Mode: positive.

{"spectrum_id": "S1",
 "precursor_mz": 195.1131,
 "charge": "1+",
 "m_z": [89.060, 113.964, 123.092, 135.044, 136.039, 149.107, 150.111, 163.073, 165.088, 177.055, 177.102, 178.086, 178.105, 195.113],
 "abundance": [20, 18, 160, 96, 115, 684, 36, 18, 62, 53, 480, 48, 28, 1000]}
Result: The ion is C10H15N2O2+. Estimated probability 0.99. RT 2.5 min.
Structure candidates for C10H14N2O2 [M+H]+, most likely first: 3-ethyl-4-(1H-imidazol-5-ylmethyl)oxolan-2-one, CCC1C(=O)OCC1Cc1cnc[nH]1: 0.11; Laccarin, CC(O)=C1C(O)=NC2C1=NCCC2C: 0.07; 3-(4,5,6,7-tetrahydro-1H-benzimidazol-2-yl)propanoic acid, O=C(O)CCc1nc2c([nH]1)CCCC2: 0.04; something else: 0.78
Fragment ions: 195.113 = C10H15N2O2+ (precursor); 178.086 = C10H12NO2+ (NH3 lost); 177.102 = C10H13N2O+ (H2O lost); 149.107 = C9H13N2+ (CH2O2 lost); 136.039 = C7H6NO2+ (C3H9N lost); 135.044 = C8H7O2+ (C2H8N2 lost); 123.092 = C7H11N2+ (C3H4O2 lost)

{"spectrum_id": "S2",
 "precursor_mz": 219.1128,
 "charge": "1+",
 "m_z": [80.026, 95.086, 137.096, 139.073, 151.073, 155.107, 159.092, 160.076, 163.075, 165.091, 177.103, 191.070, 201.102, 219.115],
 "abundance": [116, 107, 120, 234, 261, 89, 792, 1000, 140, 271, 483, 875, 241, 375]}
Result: C12H15N2O2+; most likely C12H14N2O2 as [M+H]+. No structure assigned. Estimated probability 0.94. RT 2.6 min.
Fragment ions: 219.115 = C12H15N2O2+ (precursor); 201.102 = C12H13N2O+ (H2O lost); 177.103 = C10H13N2O+ (C2H2O lost); 165.091 = C10H13O2+ (C2H2N2 lost); 163.075 = C10H11O2+ (C2H4N2 lost); 160.076 = C10H10NO+ (C2H5NO lost); 159.092 = C10H11N2+ (C2H4O2 lost); 137.096 = C9H13O+ (C3H2N2O lost); 95.086 = C7H11+; 80.026 = C5H4O+•

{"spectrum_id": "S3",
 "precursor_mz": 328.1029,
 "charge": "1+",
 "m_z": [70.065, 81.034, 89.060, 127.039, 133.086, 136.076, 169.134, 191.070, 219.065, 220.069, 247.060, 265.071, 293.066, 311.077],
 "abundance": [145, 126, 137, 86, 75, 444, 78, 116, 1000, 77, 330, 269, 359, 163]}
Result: The ion is C14H18NO8+. Estimated probability 1.00. RT 2.6 min.
Fragment ions: 311.077 = C14H15O8+ (NH3 lost); 293.066 = C14H13O7+ (H2O + NH3 lost); 265.071 = C13H13O6+ (CH5NO2 lost); 247.060 = C13H11O5+ (CH7NO3 lost); 219.065 = C12H11O4+; 191.070 = C11H11O3+; 133.086 = C6H13O3+; 127.039 = C6H7O3+; 89.060 = C4H9O2+; 81.034 = C5H5O+

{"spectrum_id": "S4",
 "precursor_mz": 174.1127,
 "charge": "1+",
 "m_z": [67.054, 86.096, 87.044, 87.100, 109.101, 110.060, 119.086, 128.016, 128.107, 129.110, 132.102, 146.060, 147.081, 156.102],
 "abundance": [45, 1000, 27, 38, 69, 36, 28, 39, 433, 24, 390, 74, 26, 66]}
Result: [M+H]+, C8H15NO3, CC(=O)NC(CC(C)C)C(=O)O, N-acetyl-l-leucine [level 2] Ambiguous: N-Acetyl-D-allo-isoleucine (CCC(C)C(NC(C)=O)C(=O)O) fits too. (Organic acids and derivatives / Carboxylic acids and derivatives). RT 2.6 min.
Fragment ions: 156.102 = C8H14NO2+ (H2O lost); 132.102 = C6H14NO2+ (C2H2O lost); 128.107 = C7H14NO+ (CH2O2 lost); 86.096 = C5H12N+ (C3H4O3 lost)

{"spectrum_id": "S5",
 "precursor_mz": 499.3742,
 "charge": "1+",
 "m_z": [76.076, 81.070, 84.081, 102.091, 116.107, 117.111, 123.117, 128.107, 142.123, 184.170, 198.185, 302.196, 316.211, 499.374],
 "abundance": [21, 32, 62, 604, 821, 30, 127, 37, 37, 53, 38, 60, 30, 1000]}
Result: C27H51N2O6+; most likely C27H50N2O6 as [M+H]+. No structure assigned. Estimated probability 0.97. RT 2.6 min.
Fragment ions: 499.374 = C27H51N2O6+ (precursor); 302.196 = C15H28NO5+; 198.185 = C12H24NO+; 184.170 = C11H22NO+; 142.123 = C8H16NO+; 128.107 = C7H14NO+; 123.117 = C9H15+; 116.107 = C6H14NO+; 102.091 = C5H12NO+; 84.081 = C5H10N+

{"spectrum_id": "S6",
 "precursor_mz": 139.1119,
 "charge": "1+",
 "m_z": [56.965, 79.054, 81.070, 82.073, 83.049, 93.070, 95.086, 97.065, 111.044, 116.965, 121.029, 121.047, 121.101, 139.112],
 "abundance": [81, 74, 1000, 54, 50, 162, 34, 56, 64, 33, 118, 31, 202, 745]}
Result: The ion is C9H15O+. Estimated probability 1.00. RT 2.6 min.
Fragment ions: 139.112 = C9H15O+ (precursor); 121.101 = C9H13+ (H2O lost); 97.065 = C6H9O+ (C3H6 lost); 93.070 = C7H9+ (C2H6O lost); 83.049 = C5H7O+ (C4H8 lost); 81.070 = C6H9+ (C3H6O lost); 79.054 = C6H7+ (C3H8O lost)

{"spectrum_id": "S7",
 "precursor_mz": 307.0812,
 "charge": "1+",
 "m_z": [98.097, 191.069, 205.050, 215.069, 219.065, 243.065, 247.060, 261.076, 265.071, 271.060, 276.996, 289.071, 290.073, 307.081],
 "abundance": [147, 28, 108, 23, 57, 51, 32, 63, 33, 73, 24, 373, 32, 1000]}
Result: C15H15O7+; most likely C15H14O7 as [M+H]+. No structure assigned. Estimated probability 0.92. RT 2.6 min.
Fragment ions: 307.081 = C15H15O7+ (precursor); 289.071 = C15H13O6+ (H2O lost); 271.060 = C15H11O5+ (2 H2O lost); 265.071 = C13H13O6+ (C2H2O lost); 261.076 = C14H13O5+ (CH2O2 lost); 247.060 = C13H11O5+ (C2H4O2 lost); 243.065 = C14H11O4+ (CH2O2 + H2O lost); 219.065 = C12H11O4+ (C3H4O3 lost); 205.050 = C11H9O4+; 191.069 = C11H11O3+

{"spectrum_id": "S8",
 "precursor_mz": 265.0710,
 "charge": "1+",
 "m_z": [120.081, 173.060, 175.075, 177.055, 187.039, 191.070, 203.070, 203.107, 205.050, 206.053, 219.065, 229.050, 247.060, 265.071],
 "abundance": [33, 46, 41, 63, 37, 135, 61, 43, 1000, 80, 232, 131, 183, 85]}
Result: The ion is C13H13O6+. Estimated probability 1.00. Possibly an in-source product of S3. RT 2.6 min.
Fragment ions: 265.071 = C13H13O6+ (precursor); 247.060 = C13H11O5+ (H2O lost); 229.050 = C13H9O4+ (2 H2O lost); 219.065 = C12H11O4+ (CH2O2 lost); 205.050 = C11H9O4+ (C2H4O2 lost); 203.070 = C12H11O3+ (CH2O3 lost); 191.070 = C11H11O3+ (C2H2O3 lost); 177.055 = C10H9O3+ (C3H4O3 lost); 175.075 = C11H11O2+ (C2H2O4 lost); 173.060 = C11H9O2+ (C2H4O4 lost)

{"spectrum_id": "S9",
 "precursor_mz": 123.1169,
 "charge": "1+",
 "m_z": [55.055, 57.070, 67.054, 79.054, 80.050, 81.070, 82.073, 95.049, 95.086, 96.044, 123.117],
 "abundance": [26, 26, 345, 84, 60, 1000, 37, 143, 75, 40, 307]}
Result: The ion is C9H15+. Estimated probability 1.00. RT 2.6 min.
Fragment ions: 123.117 = C9H15+ (precursor); 95.086 = C7H11+ (C2H4 lost); 81.070 = C6H9+ (C3H6 lost); 79.054 = C6H7+ (C3H8 lost); 67.054 = C5H7+ (C4H8 lost)

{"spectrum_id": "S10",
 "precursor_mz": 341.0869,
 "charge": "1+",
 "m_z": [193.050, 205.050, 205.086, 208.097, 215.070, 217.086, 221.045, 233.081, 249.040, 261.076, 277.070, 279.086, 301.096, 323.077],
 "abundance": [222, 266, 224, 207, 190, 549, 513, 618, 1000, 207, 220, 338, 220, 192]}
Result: Formula only (level 4): C15H16O9, [M+H]+. RT 2.6 min.
Fragment ions: 323.077 = C15H15O8+ (H2O lost); 279.086 = C14H15O6+ (CH2O3 lost); 277.070 = C14H13O6+ (CH2O2 + H2O lost); 261.076 = C14H13O5+ (CH4O4 lost); 249.040 = C12H9O6+ (C3H8O3 lost); 233.081 = C13H13O4+; 221.045 = C11H9O5+; 217.086 = C13H13O3+; 215.070 = C13H11O3+; 205.086 = C12H13O3+; 205.050 = C11H9O4+; 193.050 = C10H9O4+

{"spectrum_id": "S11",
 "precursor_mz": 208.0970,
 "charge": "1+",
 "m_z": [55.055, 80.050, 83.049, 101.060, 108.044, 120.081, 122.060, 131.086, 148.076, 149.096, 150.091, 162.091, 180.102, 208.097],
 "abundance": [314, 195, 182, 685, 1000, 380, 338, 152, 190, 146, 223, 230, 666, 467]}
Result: The ion is C11H14NO3+. Estimated probability 0.99. RT 2.7 min.
Fragment ions: 208.097 = C11H14NO3+ (precursor); 180.102 = C10H14NO2+ (CO lost); 162.091 = C10H12NO+ (CH2O2 lost); 150.091 = C9H12NO+ (C2H2O2 lost); 149.096 = C10H13O+ (CHNO2 lost); 148.076 = C9H10NO+ (C2H4O2 lost); 131.086 = C10H11+ (CH3NO3 lost); 122.060 = C7H8NO+ (C4H6O2 lost); 120.081 = C8H10N+ (C3H4O3 lost); 108.044 = C6H6NO+; 101.060 = C5H9O2+; 83.049 = C5H7O+; 80.050 = C5H6N+; 55.055 = C4H7+

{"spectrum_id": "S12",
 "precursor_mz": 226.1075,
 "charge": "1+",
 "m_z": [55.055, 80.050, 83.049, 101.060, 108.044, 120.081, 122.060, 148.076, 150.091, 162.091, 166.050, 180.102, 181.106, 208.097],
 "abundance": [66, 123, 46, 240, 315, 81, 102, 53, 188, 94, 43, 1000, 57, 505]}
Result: C11H16NO4+; most likely C11H15NO4 as [M+H]+. No structure assigned. Estimated probability 1.00. RT 2.7 min.
Structure candidates for C11H15NO4 [M+H]+, most likely first: 5-[2-formyl-5-(hydroxymethyl)pyrrol-1-yl]pentanoic acid, O=Cc1ccc(CO)n1CCCCC(=O)O (in silico): 0.11; something else: 0.89
Fragment ions: 208.097 = C11H14NO3+ (H2O lost); 180.102 = C10H14NO2+ (CH2O2 lost); 166.050 = C8H8NO3+ (C3H8O lost); 162.091 = C10H12NO+ (CH2O2 + H2O lost); 150.091 = C9H12NO+ (C2H4O3 lost); 148.076 = C9H10NO+ (C2H6O3 lost); 122.060 = C7H8NO+; 120.081 = C8H10N+; 108.044 = C6H6NO+; 101.060 = C5H9O2+; 83.049 = C5H7O+; 80.050 = C5H6N+; 55.055 = C4H7+

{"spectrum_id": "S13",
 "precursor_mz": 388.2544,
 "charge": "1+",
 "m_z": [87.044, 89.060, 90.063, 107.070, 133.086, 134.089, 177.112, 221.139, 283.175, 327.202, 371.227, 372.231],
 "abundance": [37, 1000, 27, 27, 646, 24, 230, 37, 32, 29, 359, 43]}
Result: Best structure, with high confidence: Octaethylene glycol, OCCOCCOCCOCCOCCOCCOCCOCCO (C16H34O9, [M+NH4]+). Estimated probability 0.91. RT 2.7 min.
Structure candidates for C16H34O9 [M+NH4]+, most likely first: Octaethylene glycol, OCCOCCOCCOCCOCCOCCOCCOCCO: 0.91; something else: 0.09
Fragment ions: 371.227 = C16H35O9+ (NH3 lost); 177.112 = C8H17O4+ (piece *CCOCCOCCOCCO); 133.086 = C6H13O3+ (piece *CCOCCOCCO); 89.060 = C4H9O2+ (piece *CCOCCO)

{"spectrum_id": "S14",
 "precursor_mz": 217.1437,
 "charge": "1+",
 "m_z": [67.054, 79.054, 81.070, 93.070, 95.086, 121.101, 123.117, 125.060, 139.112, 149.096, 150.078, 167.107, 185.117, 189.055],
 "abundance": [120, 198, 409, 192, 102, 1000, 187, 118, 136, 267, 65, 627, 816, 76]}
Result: C11H21O4+; most likely C11H20O4 as [M+H]+. No structure assigned. Estimated probability 0.98. RT 2.7 min.
Fragment ions: 185.117 = C10H17O3+ (CH4O lost); 167.107 = C10H15O2+ (CH6O2 lost); 149.096 = C10H13O+ (CH8O3 lost); 139.112 = C9H15O+ (C2H6O3 lost); 123.117 = C9H15+ (C2H6O4 lost); 121.101 = C9H13+ (C2H8O4 lost); 95.086 = C7H11+; 93.070 = C7H9+; 81.070 = C6H9+; 79.054 = C6H7+; 67.054 = C5H7+

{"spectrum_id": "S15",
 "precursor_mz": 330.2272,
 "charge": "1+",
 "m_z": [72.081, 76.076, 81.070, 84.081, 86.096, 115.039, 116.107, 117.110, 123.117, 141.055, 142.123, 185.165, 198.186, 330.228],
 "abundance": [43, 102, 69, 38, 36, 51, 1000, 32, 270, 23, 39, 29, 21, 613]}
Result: C17H32NO5+; most likely C17H31NO5 as [M+H]+. No structure assigned. Likely class: Fatty Acyls. Estimated probability 0.96. RT 2.7 min.
Structure candidates for C17H31NO5 [M+H]+, most likely first: COCCN1C(C)(C)CC(OC(=O)CCCC(=O)O)CC1(C)C (in silico): 0.09; COCCN1C(C)(C)CC(OC(=O)CCC(=O)OC)CC1(C)C (in silico): 0.06; something else: 0.85
Fragment ions: 330.228 = C17H32NO5+ (precursor); 123.117 = C9H15+; 116.107 = C6H14NO+; 115.039 = C5H7O3+; 81.070 = C6H9+; 76.076 = C3H10NO+; 72.081 = C4H10N+

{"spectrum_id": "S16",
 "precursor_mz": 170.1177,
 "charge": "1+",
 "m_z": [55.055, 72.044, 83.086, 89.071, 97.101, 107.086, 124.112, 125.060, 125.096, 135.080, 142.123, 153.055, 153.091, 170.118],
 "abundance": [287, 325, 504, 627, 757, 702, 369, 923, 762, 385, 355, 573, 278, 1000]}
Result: The ion is C9H16NO2+. Estimated probability 1.00. RT 2.7 min.
Fragment ions: 170.118 = C9H16NO2+ (precursor); 153.091 = C9H13O2+ (NH3 lost); 142.123 = C8H16NO+ (CO lost); 135.080 = C9H11O+ (H2O + NH3 lost); 125.096 = C8H13O+ (CH3NO lost); 125.060 = C7H9O2+ (C2H7N lost); 124.112 = C8H14N+ (CH2O2 lost); 107.086 = C8H11+ (CH5NO2 lost); 97.101 = C7H13+ (C2H3NO2 lost); 83.086 = C6H11+ (C3H5NO2 lost); 72.044 = C3H6NO+ (C6H10O lost); 55.055 = C4H7+

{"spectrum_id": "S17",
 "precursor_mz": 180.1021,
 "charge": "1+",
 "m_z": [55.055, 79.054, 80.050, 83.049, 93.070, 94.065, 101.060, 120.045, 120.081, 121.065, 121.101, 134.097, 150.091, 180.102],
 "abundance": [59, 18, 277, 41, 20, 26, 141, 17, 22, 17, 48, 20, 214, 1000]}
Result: The ion is C10H14NO2+. Estimated probability 0.99. RT 2.7 min.
Fragment ions: 180.102 = C10H14NO2+ (precursor); 150.091 = C9H12NO+ (CH2O lost); 134.097 = C9H12N+ (CH2O2 lost); 121.101 = C9H13+ (CHNO2 lost); 121.065 = C8H9O+ (C2H5NO lost); 120.081 = C8H10N+ (C2H4O2 lost); 120.045 = C7H6NO+ (C3H8O lost); 101.060 = C5H9O2+ (C5H5N lost); 94.065 = C6H8N+ (C4H6O2 lost); 93.070 = C7H9+ (C3H5NO2 lost); 83.049 = C5H7O+ (C5H7NO lost); 80.050 = C5H6N+; 79.054 = C6H7+; 55.055 = C4H7+

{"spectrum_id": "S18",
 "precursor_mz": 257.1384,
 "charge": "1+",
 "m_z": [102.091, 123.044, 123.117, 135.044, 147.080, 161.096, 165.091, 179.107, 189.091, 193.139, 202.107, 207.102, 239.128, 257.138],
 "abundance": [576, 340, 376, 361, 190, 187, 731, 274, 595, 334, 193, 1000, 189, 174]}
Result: C13H21O5+; most likely C13H20O5 as [M+H]+. No structure assigned. Estimated probability 0.95. RT 2.7 min.
Fragment ions: 257.138 = C13H21O5+ (precursor); 239.128 = C13H19O4+ (H2O lost); 207.102 = C12H15O3+ (CH6O2 lost); 189.091 = C12H13O2+ (CH8O3 lost); 179.107 = C11H15O2+ (C2H6O3 lost); 165.091 = C10H13O2+ (C3H8O3 lost); 161.096 = C11H13O+ (C2H8O4 lost); 147.080 = C10H11O+; 135.044 = C8H7O2+; 123.117 = C9H15+; 123.044 = C7H7O2+

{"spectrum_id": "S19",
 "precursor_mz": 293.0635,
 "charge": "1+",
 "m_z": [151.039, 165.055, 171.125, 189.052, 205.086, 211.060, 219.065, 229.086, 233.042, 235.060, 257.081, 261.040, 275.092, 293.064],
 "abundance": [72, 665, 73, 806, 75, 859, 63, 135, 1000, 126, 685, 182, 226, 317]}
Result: C12H14NaO7+; most likely C12H14O7 as [M+Na]+. No structure assigned. Estimated probability 0.97. RT 2.8 min.
Fragment ions: 293.064 = C12H14NaO7+ (precursor); 235.060 = C12H11O5+ (H3NaO2 lost); 233.042 = C10H10NaO5+ (C2H4O2 lost); 219.065 = C12H11O4+ (H3NaO3 lost); 211.060 = C10H11O5+ (C2H3NaO2 lost); 189.052 = C9H10NaO3+; 165.055 = C9H9O3+; 151.039 = C8H7O3+

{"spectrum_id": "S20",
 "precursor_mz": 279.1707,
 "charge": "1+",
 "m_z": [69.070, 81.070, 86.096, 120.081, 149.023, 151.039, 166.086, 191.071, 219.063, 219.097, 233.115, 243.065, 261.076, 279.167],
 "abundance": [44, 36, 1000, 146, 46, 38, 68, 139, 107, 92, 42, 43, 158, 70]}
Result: C15H23N2O3+; most likely C15H22N2O3 as [M+H]+. No structure assigned. Likely class: Carboxylic acids and derivatives. Estimated probability 0.98. RT 2.8 min.
Fragment ions: 191.071 = C11H11O3+ (C4H12N2 lost); 166.086 = C9H12NO2+; 149.023 = C8H5O3+; 120.081 = C8H10N+; 86.096 = C5H12N+; 69.070 = C5H9+

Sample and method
Sample origin: Alternaria
Mass spectrometer: Q Exactive
Study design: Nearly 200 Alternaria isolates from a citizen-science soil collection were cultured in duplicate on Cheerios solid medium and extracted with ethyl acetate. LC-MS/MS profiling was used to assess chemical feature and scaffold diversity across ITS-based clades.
Extract: ethyl acetate
Time: 3 weeks
Material: fungal culture extract
Method: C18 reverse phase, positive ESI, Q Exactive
Study: Chemical and Genetic Fungal Diversity
